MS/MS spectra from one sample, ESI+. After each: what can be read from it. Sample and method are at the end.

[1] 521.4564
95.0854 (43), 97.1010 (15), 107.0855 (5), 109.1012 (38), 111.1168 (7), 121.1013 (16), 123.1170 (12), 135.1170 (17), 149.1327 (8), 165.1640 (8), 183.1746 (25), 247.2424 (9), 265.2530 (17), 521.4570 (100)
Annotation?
Ion formula C33H61O4+; adduct and structure open. Confidence 1.00. RT 1561 s.
Assigned peaks: m/z 95.0854 C7H11+; m/z 97.1010 C7H13+; m/z 107.0855 C8H11+; m/z 109.1012 C8H13+; m/z 111.1168 C8H15+; m/z 121.1013 C9H13+; m/z 123.1170 C9H15+; m/z 135.1170 C10H15+; m/z 149.1327 C11H17+; m/z 165.1640 C12H21+; m/z 183.1746 C12H23O+; m/z 247.2424 C18H31+; m/z 265.2530 C18H33O+; m/z 521.4570 precursor

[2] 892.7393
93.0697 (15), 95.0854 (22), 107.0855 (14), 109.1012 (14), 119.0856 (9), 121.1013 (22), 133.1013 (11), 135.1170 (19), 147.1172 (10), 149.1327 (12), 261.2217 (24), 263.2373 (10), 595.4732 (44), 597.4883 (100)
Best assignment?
Level 3: TG 54:8 | C57H94O6 | [M+NH4]+. RT 1562 s.
Assigned peaks: m/z 93.0697 C7H9+; m/z 95.0854 C7H11+; m/z 107.0855 C8H11+; m/z 109.1012 C8H13+; m/z 119.0856 C9H11+; m/z 121.1013 C9H13+; m/z 133.1013 C10H13+; m/z 135.1170 C10H15+; m/z 147.1172 C11H15+; m/z 149.1327 C11H17+; m/z 261.2217 C18H29O+; m/z 263.2373 C18H31O+; m/z 595.4732 C39H63O4+; m/z 597.4883 C39H65O4+

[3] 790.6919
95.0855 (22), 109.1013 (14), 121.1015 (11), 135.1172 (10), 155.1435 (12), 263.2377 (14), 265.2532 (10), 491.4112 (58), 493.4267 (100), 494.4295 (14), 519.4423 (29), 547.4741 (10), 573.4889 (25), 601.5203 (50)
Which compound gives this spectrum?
Lipid: TG 46:3 (C49H88O6, [M+NH4]+). Sum composition; the individual chains are not resolved. RT 1568 s.
Assigned peaks: m/z 95.0855 C7H11+; m/z 109.1013 C8H13+; m/z 121.1015 C9H13+; m/z 135.1172 C10H15+; m/z 155.1435 C10H19O+; m/z 263.2377 C18H31O+; m/z 265.2532 C18H33O+; m/z 491.4112 C31H55O4+; m/z 493.4267 C31H57O4+; m/z 519.4423 C33H59O4+; m/z 547.4741 C35H63O4+; m/z 573.4889 C37H65O4+; m/z 601.5203 C39H69O4+ (loss of C10H23NO2)

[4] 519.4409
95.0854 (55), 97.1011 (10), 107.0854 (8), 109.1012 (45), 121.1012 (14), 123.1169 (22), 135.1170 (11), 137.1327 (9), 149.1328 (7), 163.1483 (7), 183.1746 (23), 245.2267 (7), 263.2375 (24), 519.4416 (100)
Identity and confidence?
Ion formula C33H59O4+; adduct and structure open. Class: Glycerolipids. Confidence 0.94. Possibly an in-source product of scan 3. RT 1569 s.
Assigned peaks: m/z 95.0854 C7H11+; m/z 97.1011 C7H13+; m/z 107.0854 C8H11+; m/z 109.1012 C8H13+; m/z 121.1012 C9H13+; m/z 123.1169 C9H15+; m/z 135.1170 C10H15+; m/z 137.1327 C10H17+; m/z 149.1328 C11H17+; m/z 163.1483 C12H19+; m/z 183.1746 C12H23O+; m/z 245.2267 C18H29+; m/z 263.2375 C18H31O+; m/z 519.4416 precursor

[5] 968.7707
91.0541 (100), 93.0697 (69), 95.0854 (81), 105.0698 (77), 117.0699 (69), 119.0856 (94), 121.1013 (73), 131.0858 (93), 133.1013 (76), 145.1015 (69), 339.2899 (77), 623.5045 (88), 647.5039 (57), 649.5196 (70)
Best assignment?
Level 3: TG 60:12 | C63H98O6 | [M+NH4]+. RT 1588 s.
Assigned peaks: m/z 91.0541 C7H7+; m/z 93.0697 C7H9+; m/z 95.0854 C7H11+; m/z 105.0698 C8H9+; m/z 117.0699 C9H9+; m/z 119.0856 C9H11+; m/z 121.1013 C9H13+; m/z 131.0858 C10H11+; m/z 133.1013 C10H13+; m/z 145.1015 C11H13+; m/z 339.2899 C21H39O3+; m/z 623.5045 C41H67O4+; m/z 647.5039 C43H67O4+; m/z 649.5196 C43H69O4+

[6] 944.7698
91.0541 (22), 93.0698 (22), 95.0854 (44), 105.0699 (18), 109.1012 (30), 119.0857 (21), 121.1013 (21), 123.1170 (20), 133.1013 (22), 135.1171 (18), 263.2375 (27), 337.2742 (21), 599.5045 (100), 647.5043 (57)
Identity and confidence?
triacylglycerol; TG 58:10; C61H98O6; [M+NH4]+. RT 1591 s.
Assigned peaks: m/z 91.0541 C7H7+; m/z 93.0698 C7H9+; m/z 95.0854 C7H11+; m/z 105.0699 C8H9+; m/z 109.1012 C8H13+; m/z 119.0857 C9H11+; m/z 121.1013 C9H13+; m/z 123.1170 C9H15+; m/z 133.1013 C10H13+; m/z 135.1171 C10H15+; m/z 263.2375 C18H31O+; m/z 337.2742 C21H37O3+; m/z 599.5045 C39H67O4+; m/z 647.5043 C43H67O4+

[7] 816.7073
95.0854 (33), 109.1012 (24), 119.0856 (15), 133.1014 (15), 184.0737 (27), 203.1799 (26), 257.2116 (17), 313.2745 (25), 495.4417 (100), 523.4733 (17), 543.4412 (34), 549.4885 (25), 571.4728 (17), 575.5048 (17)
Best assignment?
Lipid: TG 48:4 (C51H90O6, [M+NH4]+). RT 1595 s.
Assigned peaks: m/z 95.0854 C7H11+; m/z 109.1012 C8H13+; m/z 119.0856 C9H11+; m/z 133.1014 C10H13+; m/z 203.1799 C15H23+; m/z 257.2116 C15H29O3+; m/z 313.2745 C19H37O3+; m/z 495.4417 C31H59O4+; m/z 523.4733 C33H63O4+; m/z 543.4412 C35H59O4+; m/z 549.4885 C35H65O4+; m/z 571.4728 C37H63O4+; m/z 575.5048 C37H67O4+

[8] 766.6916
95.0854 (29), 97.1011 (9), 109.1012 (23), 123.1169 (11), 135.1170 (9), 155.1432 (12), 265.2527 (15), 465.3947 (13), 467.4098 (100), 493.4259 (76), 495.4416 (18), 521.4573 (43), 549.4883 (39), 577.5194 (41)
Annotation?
[M+NH4]+ of TG 44:1, C47H88O6 (rule-based lipid annotation). RT 1607 s.
Assigned peaks: m/z 95.0854 C7H11+; m/z 97.1011 C7H13+; m/z 109.1012 C8H13+; m/z 123.1169 C9H15+; m/z 135.1170 C10H15+; m/z 155.1432 C10H19O+; m/z 265.2527 C18H33O+; m/z 465.3947 C29H53O4+; m/z 467.4098 C29H55O4+; m/z 493.4259 C31H57O4+; m/z 495.4416 C31H59O4+; m/z 521.4573 C33H61O4+; m/z 549.4883 C35H65O4+; m/z 577.5194 C37H69O4+ (loss of C10H23NO2)

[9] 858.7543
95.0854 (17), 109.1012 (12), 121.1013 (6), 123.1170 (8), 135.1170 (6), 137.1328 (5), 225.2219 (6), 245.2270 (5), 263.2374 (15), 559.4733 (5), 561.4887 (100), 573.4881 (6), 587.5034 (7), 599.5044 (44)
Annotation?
Lipid: TG 51:4 (C54H96O6, [M+NH4]+). RT 1625 s.
Assigned peaks: m/z 95.0854 C7H11+; m/z 109.1012 C8H13+; m/z 121.1013 C9H13+; m/z 123.1170 C9H15+; m/z 135.1170 C10H15+; m/z 137.1328 C10H17+; m/z 225.2219 C15H29O+; m/z 245.2270 C18H29+; m/z 263.2374 C18H31O+; m/z 559.4733 C36H63O4+; m/z 561.4887 C36H65O4+; m/z 573.4881 C37H65O4+; m/z 587.5034 C38H67O4+; m/z 599.5044 C39H67O4+

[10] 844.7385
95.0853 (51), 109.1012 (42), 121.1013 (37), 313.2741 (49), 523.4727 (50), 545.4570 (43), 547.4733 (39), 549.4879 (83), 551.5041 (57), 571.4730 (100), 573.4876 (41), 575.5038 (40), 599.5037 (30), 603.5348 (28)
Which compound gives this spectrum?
Level 3: TG 50:4 | C53H94O6 | [M+NH4]+. RT 1626 s.
Assigned peaks: m/z 95.0853 C7H11+; m/z 109.1012 C8H13+; m/z 121.1013 C9H13+; m/z 313.2741 C19H37O3+; m/z 523.4727 C33H63O4+; m/z 545.4570 C35H61O4+; m/z 547.4733 C35H63O4+; m/z 549.4879 C35H65O4+; m/z 551.5041 C35H67O4+; m/z 571.4730 C37H63O4+; m/z 573.4876 C37H65O4+; m/z 575.5038 C37H67O4+; m/z 599.5037 C39H67O4+; m/z 603.5348 C39H71O4+

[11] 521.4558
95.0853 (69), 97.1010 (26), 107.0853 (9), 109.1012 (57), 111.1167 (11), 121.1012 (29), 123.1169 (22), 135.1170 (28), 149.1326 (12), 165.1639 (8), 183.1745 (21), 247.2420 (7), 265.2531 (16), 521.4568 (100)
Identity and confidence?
Likely formula C33H62O5 ([M+H-H2O]+, ion C33H61O4+). Class: Glycerolipids. Confidence 0.95. RT 1636 s.
Assigned peaks: m/z 95.0853 C7H11+; m/z 97.1010 C7H13+; m/z 107.0853 C8H11+; m/z 109.1012 C8H13+; m/z 111.1167 C8H15+; m/z 121.1012 C9H13+; m/z 123.1169 C9H15+; m/z 135.1170 C10H15+; m/z 149.1326 C11H17+; m/z 165.1639 C12H21+; m/z 183.1745 C12H23O+; m/z 247.2420 C18H31+; m/z 265.2531 C18H33O+; m/z 521.4568 precursor

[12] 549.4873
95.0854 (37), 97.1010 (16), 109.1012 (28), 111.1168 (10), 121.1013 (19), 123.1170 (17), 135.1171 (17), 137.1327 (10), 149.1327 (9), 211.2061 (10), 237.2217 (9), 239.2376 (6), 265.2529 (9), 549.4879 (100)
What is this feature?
Ion formula C35H65O4+; adduct and structure open. Class: Glycerolipids. Confidence 0.99. RT 1639 s.
Assigned peaks: m/z 95.0854 C7H11+; m/z 97.1010 C7H13+; m/z 109.1012 C8H13+; m/z 111.1168 C8H15+; m/z 121.1013 C9H13+; m/z 123.1170 C9H15+; m/z 135.1171 C10H15+; m/z 137.1327 C10H17+; m/z 149.1327 C11H17+; m/z 211.2061 C14H27O+; m/z 237.2217 C16H29O+; m/z 239.2376 C16H31O+; m/z 265.2529 C18H33O+; m/z 549.4879 precursor

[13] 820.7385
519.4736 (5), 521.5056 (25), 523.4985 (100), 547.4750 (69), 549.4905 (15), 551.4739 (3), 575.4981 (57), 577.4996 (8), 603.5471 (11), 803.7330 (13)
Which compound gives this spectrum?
Level 3: TG 48:2 | C51H94O6 | [M+NH4]+. RT 1641 s.

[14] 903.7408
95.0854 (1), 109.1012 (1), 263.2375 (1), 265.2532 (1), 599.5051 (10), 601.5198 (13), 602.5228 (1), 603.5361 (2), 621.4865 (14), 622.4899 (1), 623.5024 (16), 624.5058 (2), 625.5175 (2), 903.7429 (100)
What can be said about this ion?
Likely formula C57H100O6 ([M+Na]+, ion C57H100NaO6+). Class: Glycerolipids. Confidence 0.99. RT 1645 s.
Assigned peaks: m/z 95.0854 C7H11+; m/z 109.1012 C8H13+; m/z 263.2375 C18H31O+; m/z 265.2532 C18H33O+; m/z 599.5051 C39H67O4+; m/z 601.5198 C39H69O4+; m/z 603.5361 C39H71O4+; m/z 903.7429 precursor

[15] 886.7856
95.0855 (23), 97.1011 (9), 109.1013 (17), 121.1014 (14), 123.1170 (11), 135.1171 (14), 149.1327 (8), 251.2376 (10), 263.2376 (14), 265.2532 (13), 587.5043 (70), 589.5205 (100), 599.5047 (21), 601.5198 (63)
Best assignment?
triacylglycerol; TG 53:4; C56H100O6; [M+NH4]+. Sum composition; the individual chains are not resolved. RT 1653 s.
Assigned peaks: m/z 95.0855 C7H11+; m/z 97.1011 C7H13+; m/z 109.1013 C8H13+; m/z 121.1014 C9H13+; m/z 123.1170 C9H15+; m/z 135.1171 C10H15+; m/z 149.1327 C11H17+; m/z 251.2376 C17H31O+; m/z 263.2376 C18H31O+; m/z 265.2532 C18H33O+; m/z 587.5043 C38H67O4+; m/z 589.5205 C38H69O4+; m/z 599.5047 C39H67O4+; m/z 601.5198 C39H69O4+

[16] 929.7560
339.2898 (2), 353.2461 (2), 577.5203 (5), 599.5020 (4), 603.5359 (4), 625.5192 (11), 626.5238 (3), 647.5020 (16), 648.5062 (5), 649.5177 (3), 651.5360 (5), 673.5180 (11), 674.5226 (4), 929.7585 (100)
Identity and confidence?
Likely formula C59H102O6 ([M+Na]+, ion C59H102NaO6+). Confidence 0.96. RT 1657 s.
Assigned peaks: m/z 339.2898 C21H39O3+; m/z 353.2461 C22H34NaO2+; m/z 577.5203 C37H69O4+; m/z 603.5359 C39H71O4+; m/z 651.5360 C43H71O4+; m/z 673.5180 C43H70NaO4+; m/z 929.7585 precursor

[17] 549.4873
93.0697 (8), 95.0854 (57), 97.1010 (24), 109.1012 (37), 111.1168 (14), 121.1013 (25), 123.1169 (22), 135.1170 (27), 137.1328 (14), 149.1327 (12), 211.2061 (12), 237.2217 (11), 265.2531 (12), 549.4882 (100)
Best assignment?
Ion formula C35H65O4+; adduct and structure open. Class: Glycerolipids. Confidence 0.99. RT 1664 s.
Assigned peaks: m/z 93.0697 C7H9+; m/z 95.0854 C7H11+; m/z 97.1010 C7H13+; m/z 109.1012 C8H13+; m/z 111.1168 C8H15+; m/z 121.1013 C9H13+; m/z 123.1169 C9H15+; m/z 135.1170 C10H15+; m/z 137.1328 C10H17+; m/z 149.1327 C11H17+; m/z 211.2061 C14H27O+; m/z 237.2217 C16H29O+; m/z 265.2531 C18H33O+; m/z 549.4882 precursor

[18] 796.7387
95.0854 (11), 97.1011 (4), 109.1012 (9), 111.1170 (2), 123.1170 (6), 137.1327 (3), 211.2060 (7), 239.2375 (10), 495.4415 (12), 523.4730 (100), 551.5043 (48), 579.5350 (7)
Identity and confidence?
triacylglycerol; TG 46:0; C49H94O6; [M+NH4]+. RT 1666 s.
Assigned peaks: m/z 95.0854 C7H11+; m/z 109.1012 C8H13+; m/z 123.1170 C9H15+; m/z 211.2060 C14H27O+; m/z 239.2375 C16H31O+; m/z 495.4415 C31H59O4+; m/z 523.4730 C33H63O4+; m/z 551.5043 C35H67O4+; m/z 579.5350 C37H71O4+

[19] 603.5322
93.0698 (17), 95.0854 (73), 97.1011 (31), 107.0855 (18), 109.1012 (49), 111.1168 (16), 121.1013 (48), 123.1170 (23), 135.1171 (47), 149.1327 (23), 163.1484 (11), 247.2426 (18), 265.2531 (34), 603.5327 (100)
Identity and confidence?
Ion formula C39H71O4+; adduct and structure open. Class: Glycerolipids. Confidence 1.00. RT 1669 s.
Assigned peaks: m/z 93.0698 C7H9+; m/z 95.0854 C7H11+; m/z 97.1011 C7H13+; m/z 107.0855 C8H11+; m/z 109.1012 C8H13+; m/z 111.1168 C8H15+; m/z 121.1013 C9H13+; m/z 123.1170 C9H15+; m/z 135.1171 C10H15+; m/z 149.1327 C11H17+; m/z 163.1484 C12H19+; m/z 247.2426 C18H31+; m/z 265.2531 C18H33O+; m/z 603.5327 precursor

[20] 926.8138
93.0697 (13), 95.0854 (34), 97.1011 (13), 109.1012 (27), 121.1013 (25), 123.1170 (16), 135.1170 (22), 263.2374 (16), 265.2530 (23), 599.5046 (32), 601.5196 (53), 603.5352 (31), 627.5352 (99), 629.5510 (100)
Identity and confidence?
triacylglycerol; TG 56:5; C59H104O6; [M+NH4]+. RT 1671 s.
Assigned peaks: m/z 93.0697 C7H9+; m/z 95.0854 C7H11+; m/z 97.1011 C7H13+; m/z 109.1012 C8H13+; m/z 121.1013 C9H13+; m/z 123.1170 C9H15+; m/z 135.1170 C10H15+; m/z 263.2374 C18H31O+; m/z 265.2530 C18H33O+; m/z 599.5046 C39H67O4+; m/z 601.5196 C39H69O4+; m/z 603.5352 C39H71O4+; m/z 627.5352 C41H71O4+; m/z 629.5510 C41H73O4+

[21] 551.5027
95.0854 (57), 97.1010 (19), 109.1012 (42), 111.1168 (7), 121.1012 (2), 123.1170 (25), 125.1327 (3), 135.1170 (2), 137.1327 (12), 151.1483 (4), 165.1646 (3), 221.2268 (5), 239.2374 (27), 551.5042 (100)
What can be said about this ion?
Ion formula C35H67O4+; adduct and structure open. Class: Glycerolipids. Confidence 1.00. RT 1673 s.
Assigned peaks: m/z 95.0854 C7H11+; m/z 97.1010 C7H13+; m/z 109.1012 C8H13+; m/z 111.1168 C8H15+; m/z 123.1170 C9H15+; m/z 125.1327 C9H17+; m/z 135.1170 C10H15+; m/z 137.1327 C10H17+; m/z 151.1483 C11H19+; m/z 165.1646 C12H21+; m/z 221.2268 C16H29+; m/z 239.2374 C16H31O+; m/z 551.5042 precursor

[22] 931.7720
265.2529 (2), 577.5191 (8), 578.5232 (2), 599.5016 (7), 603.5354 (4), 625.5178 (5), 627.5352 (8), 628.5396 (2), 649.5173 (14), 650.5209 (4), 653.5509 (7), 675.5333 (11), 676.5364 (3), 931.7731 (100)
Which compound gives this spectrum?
Likely formula C59H104O6 ([M+Na]+, ion C59H104NaO6+). Class: Glycerolipids. Confidence 0.96. RT 1683 s.
Assigned peaks: m/z 265.2529 C18H33O+; m/z 603.5354 C39H71O4+; m/z 675.5333 C43H72NaO4+; m/z 931.7731 precursor

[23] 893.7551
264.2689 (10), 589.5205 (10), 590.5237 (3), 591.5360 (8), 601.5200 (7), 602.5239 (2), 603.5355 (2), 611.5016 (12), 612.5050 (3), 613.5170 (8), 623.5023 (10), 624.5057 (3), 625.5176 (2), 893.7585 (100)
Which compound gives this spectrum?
Likely formula C56H102O6 ([M+Na]+, ion C56H102NaO6+). Confidence 0.96. RT 1683 s.
Assigned peaks: m/z 589.5205 C38H69O4+; m/z 591.5360 C38H71O4+; m/z 601.5200 C39H69O4+; m/z 603.5355 C39H71O4+; m/z 613.5170 C38H70NaO4+; m/z 623.5023 C39H68NaO4+; m/z 893.7585 precursor

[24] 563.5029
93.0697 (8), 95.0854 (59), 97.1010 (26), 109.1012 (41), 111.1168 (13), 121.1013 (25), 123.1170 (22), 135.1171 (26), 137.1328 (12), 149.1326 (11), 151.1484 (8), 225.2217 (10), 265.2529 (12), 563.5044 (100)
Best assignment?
Ion formula C36H67O4+; adduct and structure open. Class: Glycerolipids. Confidence 0.99. RT 1683 s.
Assigned peaks: m/z 93.0697 C7H9+; m/z 95.0854 C7H11+; m/z 97.1010 C7H13+; m/z 109.1012 C8H13+; m/z 111.1168 C8H15+; m/z 121.1013 C9H13+; m/z 123.1170 C9H15+; m/z 135.1171 C10H15+; m/z 137.1328 C10H17+; m/z 149.1326 C11H17+; m/z 151.1484 C11H19+; m/z 225.2217 C15H29O+; m/z 265.2529 C18H33O+; m/z 563.5044 precursor

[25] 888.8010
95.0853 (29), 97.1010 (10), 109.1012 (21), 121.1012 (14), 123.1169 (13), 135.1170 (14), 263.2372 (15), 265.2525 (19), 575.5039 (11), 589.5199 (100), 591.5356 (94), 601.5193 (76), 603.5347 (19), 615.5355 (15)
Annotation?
[M+NH4]+ of TG 53:3, C56H102O6 (rule-based lipid annotation). RT 1687 s.
Assigned peaks: m/z 95.0853 C7H11+; m/z 97.1010 C7H13+; m/z 109.1012 C8H13+; m/z 121.1012 C9H13+; m/z 123.1169 C9H15+; m/z 135.1170 C10H15+; m/z 263.2372 C18H31O+; m/z 265.2525 C18H33O+; m/z 575.5039 C37H67O4+; m/z 589.5199 C38H69O4+; m/z 591.5356 C38H71O4+; m/z 601.5193 C39H69O4+; m/z 603.5347 C39H71O4+; m/z 615.5355 C40H71O4+

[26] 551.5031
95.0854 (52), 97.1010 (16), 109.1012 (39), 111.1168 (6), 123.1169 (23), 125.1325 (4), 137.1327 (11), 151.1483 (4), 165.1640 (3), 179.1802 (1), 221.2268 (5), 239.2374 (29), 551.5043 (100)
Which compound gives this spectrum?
Ion formula C35H67O4+; adduct and structure open. Class: Glycerolipids. Confidence 1.00. RT 1695 s.
Assigned peaks: m/z 95.0854 C7H11+; m/z 97.1010 C7H13+; m/z 109.1012 C8H13+; m/z 111.1168 C8H15+; m/z 123.1169 C9H15+; m/z 125.1325 C9H17+; m/z 137.1327 C10H17+; m/z 151.1483 C11H19+; m/z 165.1640 C12H21+; m/z 221.2268 C16H29+; m/z 239.2374 C16H31O+; m/z 551.5043 precursor

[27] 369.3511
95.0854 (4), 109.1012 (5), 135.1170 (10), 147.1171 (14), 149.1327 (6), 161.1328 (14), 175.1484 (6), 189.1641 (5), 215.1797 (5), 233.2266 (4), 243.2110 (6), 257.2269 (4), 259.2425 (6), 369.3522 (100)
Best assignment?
Ion formula C27H45+; adduct and structure open. Class: Steroids and steroid derivatives. Confidence 1.00. RT 1696 s.
Assigned peaks: m/z 95.0854 C7H11+; m/z 109.1012 C8H13+; m/z 135.1170 C10H15+; m/z 147.1171 C11H15+; m/z 149.1327 C11H17+; m/z 161.1328 C12H17+; m/z 175.1484 C13H19+ (loss of C14H26); m/z 189.1641 C14H21+ (loss of C13H24); m/z 215.1797 C16H23+ (loss of C11H22); m/z 233.2266 C17H29+ (loss of C10H16); m/z 243.2110 C18H27+ (loss of C9H18); m/z 257.2269 C19H29+ (loss of C8H16); m/z 259.2425 C19H31+ (loss of C8H14); m/z 369.3522 precursor

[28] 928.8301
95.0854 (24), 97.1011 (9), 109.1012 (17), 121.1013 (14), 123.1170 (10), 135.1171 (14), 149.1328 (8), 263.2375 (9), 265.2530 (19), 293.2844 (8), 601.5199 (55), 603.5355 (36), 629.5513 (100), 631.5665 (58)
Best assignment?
Level 3: TG 56:4 | C59H106O6 | [M+NH4]+. RT 1699 s.
Assigned peaks: m/z 95.0854 C7H11+; m/z 97.1011 C7H13+; m/z 109.1012 C8H13+; m/z 121.1013 C9H13+; m/z 123.1170 C9H15+; m/z 135.1171 C10H15+; m/z 149.1328 C11H17+; m/z 263.2375 C18H31O+; m/z 265.2530 C18H33O+; m/z 293.2844 C20H37O+; m/z 601.5199 C39H69O4+; m/z 603.5355 C39H71O4+; m/z 629.5513 C41H73O4+; m/z 631.5665 C41H75O4+

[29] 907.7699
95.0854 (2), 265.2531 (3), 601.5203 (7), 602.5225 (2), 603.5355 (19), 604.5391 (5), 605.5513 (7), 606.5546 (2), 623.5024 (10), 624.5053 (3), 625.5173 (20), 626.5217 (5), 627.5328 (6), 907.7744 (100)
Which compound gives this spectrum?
Likely formula C57H104O6 ([M+Na]+, ion C57H104NaO6+). Class: Glycerolipids. Confidence 0.98. RT 1701 s.
Assigned peaks: m/z 95.0854 C7H11+; m/z 265.2531 C18H33O+; m/z 601.5203 C39H69O4+; m/z 603.5355 C39H71O4+; m/z 605.5513 C39H73O4+; m/z 623.5024 C39H68NaO4+; m/z 907.7744 precursor

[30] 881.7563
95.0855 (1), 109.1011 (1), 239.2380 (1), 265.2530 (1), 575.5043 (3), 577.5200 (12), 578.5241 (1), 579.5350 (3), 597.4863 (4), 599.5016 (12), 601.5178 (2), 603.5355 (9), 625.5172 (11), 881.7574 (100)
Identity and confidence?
Likely formula C55H102O6 ([M+Na]+, ion C55H102NaO6+). Class: Glycerolipids. Confidence 0.96. RT 1703 s.
Assigned peaks: m/z 95.0855 C7H11+; m/z 109.1011 C8H13+; m/z 239.2380 C16H31O+; m/z 265.2530 C18H33O+; m/z 575.5043 C37H67O4+; m/z 577.5200 C37H69O4+; m/z 597.4863 C37H66NaO4+; m/z 603.5355 C39H71O4+; m/z 625.5172 C39H70NaO4+; m/z 881.7574 precursor

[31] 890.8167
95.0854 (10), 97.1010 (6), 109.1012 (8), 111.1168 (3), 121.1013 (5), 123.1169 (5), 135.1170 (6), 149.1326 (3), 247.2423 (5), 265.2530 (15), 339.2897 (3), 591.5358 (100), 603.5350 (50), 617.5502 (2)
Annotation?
[M+NH4]+ of TG 53:2, C56H104O6 (rule-based lipid annotation). RT 1705 s.
Assigned peaks: m/z 95.0854 C7H11+; m/z 97.1010 C7H13+; m/z 109.1012 C8H13+; m/z 121.1013 C9H13+; m/z 123.1169 C9H15+; m/z 135.1170 C10H15+; m/z 247.2423 C18H31+; m/z 265.2530 C18H33O+; m/z 591.5358 C38H71O4+; m/z 603.5350 C39H71O4+

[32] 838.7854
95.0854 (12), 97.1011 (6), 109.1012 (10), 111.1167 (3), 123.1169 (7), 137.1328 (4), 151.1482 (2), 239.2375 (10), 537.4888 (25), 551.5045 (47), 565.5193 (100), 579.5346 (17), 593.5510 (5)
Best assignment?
[M+NH4]+ of TG 49:0, C52H100O6 (rule-based lipid annotation). RT 1707 s.
Assigned peaks: m/z 95.0854 C7H11+; m/z 97.1011 C7H13+; m/z 109.1012 C8H13+; m/z 123.1169 C9H15+; m/z 137.1328 C10H17+; m/z 239.2375 C16H31O+; m/z 537.4888 C34H65O4+; m/z 551.5045 C35H67O4+; m/z 565.5193 C36H69O4+; m/z 579.5346 C37H71O4+; m/z 593.5510 C38H73O4+

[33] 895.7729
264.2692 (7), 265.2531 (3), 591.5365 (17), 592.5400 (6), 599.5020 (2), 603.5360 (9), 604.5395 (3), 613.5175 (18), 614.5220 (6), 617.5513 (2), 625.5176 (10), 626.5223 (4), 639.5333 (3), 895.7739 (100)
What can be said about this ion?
Likely formula C56H104O6 ([M+Na]+, ion C56H104NaO6+). Class: Glycerolipids. Confidence 0.99. RT 1710 s.
Assigned peaks: m/z 265.2531 C18H33O+; m/z 591.5365 C38H71O4+; m/z 603.5360 C39H71O4+; m/z 617.5513 C40H73O4+; m/z 625.5176 C39H70NaO4+; m/z 639.5333 C40H72NaO4+; m/z 895.7739 precursor

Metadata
Mass spectrometer: LTQ Velos ETD
Run type: pooled QC
Method: LC-MS/MS lipidomics positive mode
Title: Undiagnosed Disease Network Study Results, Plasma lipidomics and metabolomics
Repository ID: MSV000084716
